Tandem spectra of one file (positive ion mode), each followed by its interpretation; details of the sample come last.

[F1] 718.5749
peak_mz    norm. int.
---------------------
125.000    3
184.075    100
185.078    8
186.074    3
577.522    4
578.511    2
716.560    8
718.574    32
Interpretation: [M+H]+ of PC O-32:1, C40H80NO7P (rule-based lipid annotation). Observed at 11.9 min.

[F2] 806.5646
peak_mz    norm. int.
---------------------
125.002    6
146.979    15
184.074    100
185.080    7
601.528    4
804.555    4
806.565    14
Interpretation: Likely formula C46H80NO8P ([M+H]+, ion C46H81NO8P+). Likely class: Glycerophospholipids. Observed at 11.9 min.

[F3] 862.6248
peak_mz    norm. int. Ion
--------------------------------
146.986    3
184.072    9
247.235    3
252.269    9          C17H34N+
253.273    3
256.268    8
264.269    100        C18H34N+
265.272    19
266.275    4
282.277    15         C18H36NO+
283.284    8
361.276    2
490.499    6          C33H64NO+
502.498    6          C34H64NO+
503.498    2
520.508    45         C34H66NO2+
521.512    16
522.512    5
538.519    24         C34H68NO3+
539.520    8
540.533    3
701.564    5
844.604    28
845.617    12
846.620    5
862.622    4          precursor
Interpretation: Tentative: Hex2Cer 18:1;O2/16:0 (C46H87NO13, [M+H]+). Observed at 12.0 min.

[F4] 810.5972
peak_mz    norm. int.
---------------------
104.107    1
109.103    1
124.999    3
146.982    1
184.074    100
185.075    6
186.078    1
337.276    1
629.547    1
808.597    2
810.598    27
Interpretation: Level 3: PC 38:4 | C46H84NO8P | [M+H]+. Observed at 12.0 min.

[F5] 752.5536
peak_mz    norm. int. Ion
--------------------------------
105.068    8          C8H9+
119.086    7          C9H11+
133.101    11         C10H13+
184.074    100
185.072    7
203.176    7
294.319    9          C20H40N+
307.296    14
361.273    62         C23H37O3+
362.277    11
364.259    6          C18H39NO4P+
389.300    8
392.289    30         C20H43NO4P+
393.296    11
484.279    10         C25H43NO6P+
611.540    12         C41H71O3+
612.541    16
613.545    5
750.623    5
752.551    38         precursor
Interpretation: Composition C43H79NO7P+; not identified further. Likely class: Glycerophospholipids. Observed at 12.0 min.

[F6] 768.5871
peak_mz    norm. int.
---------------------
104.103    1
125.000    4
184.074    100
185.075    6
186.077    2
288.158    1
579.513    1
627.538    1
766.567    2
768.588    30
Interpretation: Lipid: PC O-36:4 (C44H82NO7P, [M+H]+). Observed at 12.1 min.

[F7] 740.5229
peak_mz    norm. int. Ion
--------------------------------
104.104    5
119.087    4          C9H11+
184.073    100
185.082    5
285.247    6
311.260    14         C19H35O3+
313.272    5          C19H37O3+
340.301    6          C24H38N+
597.484    20
598.491    6          C35H69NO4P+
603.533    11
736.584    4
738.506    11
740.520    5          precursor
Interpretation: Composition C41H75NO8P+; not identified further. Likely class: Glycerophospholipids. Observed at 12.2 min.

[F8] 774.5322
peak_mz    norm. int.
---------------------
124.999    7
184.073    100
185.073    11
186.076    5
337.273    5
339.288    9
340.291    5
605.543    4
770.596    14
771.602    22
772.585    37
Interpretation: No confident match or formula. Observed at 12.3 min.

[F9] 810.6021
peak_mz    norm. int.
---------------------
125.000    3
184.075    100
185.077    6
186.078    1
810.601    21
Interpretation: Likely formula C46H84NO8P ([M+H]+, ion C46H85NO8P+). Likely class: Glycerophospholipids. Observed at 12.4 min.

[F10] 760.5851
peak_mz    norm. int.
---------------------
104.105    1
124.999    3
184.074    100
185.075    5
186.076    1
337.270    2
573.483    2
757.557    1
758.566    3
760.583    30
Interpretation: Level 3: PC 34:1 | C42H82NO8P | [M+H]+. Observed at 12.4 min.

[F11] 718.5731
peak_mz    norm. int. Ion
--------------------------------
124.993    8
184.073    100
185.076    13
186.073    6
577.521    7          C37H69O4+
718.572    29         precursor
Interpretation: Level 3: PC O-32:1 | C40H80NO7P | [M+H]+. Observed at 12.4 min.

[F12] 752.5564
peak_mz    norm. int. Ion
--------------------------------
184.074    100
185.078    8
361.271    24         C23H37O3+
362.277    13
389.300    8
392.292    13
484.287    6          C25H43NO6P+
697.476    5
752.559    17         precursor
Interpretation: Composition C43H79NO7P+; not identified further. Observed at 12.4 min.

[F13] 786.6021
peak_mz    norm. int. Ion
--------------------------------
146.981    9
184.074    100
185.077    14
313.277    6
337.271    6          C21H37O3+
339.297    6
599.513    9
600.512    9          C35H71NO4P+
601.523    17         C39H69O4+
602.522    5          C35H73NO4P+
782.567    11
783.572    6
784.583    11
786.602    11         precursor
Interpretation: Composition C44H85NO8P+; not identified further. Likely class: Glycerophospholipids. Observed at 12.8 min.

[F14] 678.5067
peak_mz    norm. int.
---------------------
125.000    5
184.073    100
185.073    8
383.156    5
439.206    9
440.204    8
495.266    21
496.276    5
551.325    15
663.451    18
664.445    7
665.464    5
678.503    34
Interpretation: Level 3: PC 28:0 | C36H72NO8P | [M+H]+. Observed at 12.9 min.

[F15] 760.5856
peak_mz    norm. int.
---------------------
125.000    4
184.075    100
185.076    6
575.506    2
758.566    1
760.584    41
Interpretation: Level 3: PC 34:1 | C42H82NO8P | [M+H]+. Observed at 12.9 min.

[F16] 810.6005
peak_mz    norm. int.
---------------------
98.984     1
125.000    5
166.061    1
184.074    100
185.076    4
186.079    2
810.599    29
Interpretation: [M+H]+ of PC 38:4, C46H84NO8P (rule-based lipid annotation). Observed at 13.0 min.

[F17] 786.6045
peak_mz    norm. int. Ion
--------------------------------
104.111    3
124.999    4
146.982    7
184.075    100
185.076    7
339.296    2
599.505    3
600.507    2
601.521    8          C39H69O4+
602.528    2
724.509    4
782.565    7
783.571    9
784.583    10
786.604    19         precursor
Interpretation: Composition C44H85NO8P+; not identified further. Likely class: Glycerophospholipids. Observed at 13.2 min.

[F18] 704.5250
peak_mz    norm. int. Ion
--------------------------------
125.001    6
184.074    100
185.077    10
186.080    3
339.292    7          C21H39O3+
364.256    3
702.539    5
704.525    61         precursor
Interpretation: Lipid: PC 30:1 (C38H74NO8P, [M+H]+). Sum composition; the individual chains are not resolved. Observed at 13.2 min.

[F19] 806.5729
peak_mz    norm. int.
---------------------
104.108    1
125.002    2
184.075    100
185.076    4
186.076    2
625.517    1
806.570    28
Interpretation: Level 3: PC 38:6 | C46H80NO8P | [M+H]+. Observed at 13.5 min.

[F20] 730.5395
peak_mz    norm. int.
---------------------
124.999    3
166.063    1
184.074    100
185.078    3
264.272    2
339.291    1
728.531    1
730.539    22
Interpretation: Lipid: PC 32:2 (C40H76NO8P, [M+H]+). Observed at 13.5 min.

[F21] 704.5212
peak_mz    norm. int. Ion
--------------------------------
125.003    5
184.073    100
185.080    8
186.074    4          C8H12NO4+
339.291    4          C21H39O3+
702.556    4
704.520    42         precursor
Interpretation: [M+H]+ of PC 30:1, C38H74NO8P (rule-based lipid annotation). Observed at 13.7 min.

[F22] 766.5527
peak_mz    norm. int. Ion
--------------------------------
109.103    12         C8H13+
121.101    10         C9H13+
123.118    7          C9H15+
155.008    6
164.013    5
184.074    59
185.074    16
186.076    11
195.001    6
237.216    6
239.236    11         C16H31O+
247.240    7          C18H31+
265.251    7          C18H33O+
313.271    8          C19H37O3+
339.289    12         C21H39O3+
341.308    5
575.504    6          C37H67O4+
577.517    100
578.519    59
579.523    14
580.527    6
623.493    5          C37H67O7+
624.508    5
625.523    5          C34H74O7P+
762.585    14
763.578    10
764.506    6
766.543    6
Interpretation: Composition C40H81NO10P+; not identified further. Likely class: Glycerophospholipids. Observed at 14.0 min.

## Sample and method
Organism or sample type: Homo sapiens
Acquired on: maXis
Sample metadata: extract: ethyl acetate:methanol:water 2:2:1; clinical group: cystic fibrosis; material: lung tissue
Data set: Cystic Fibrosis Human lung tissue
Keywords: cystic fibrosis, human tissue, lung
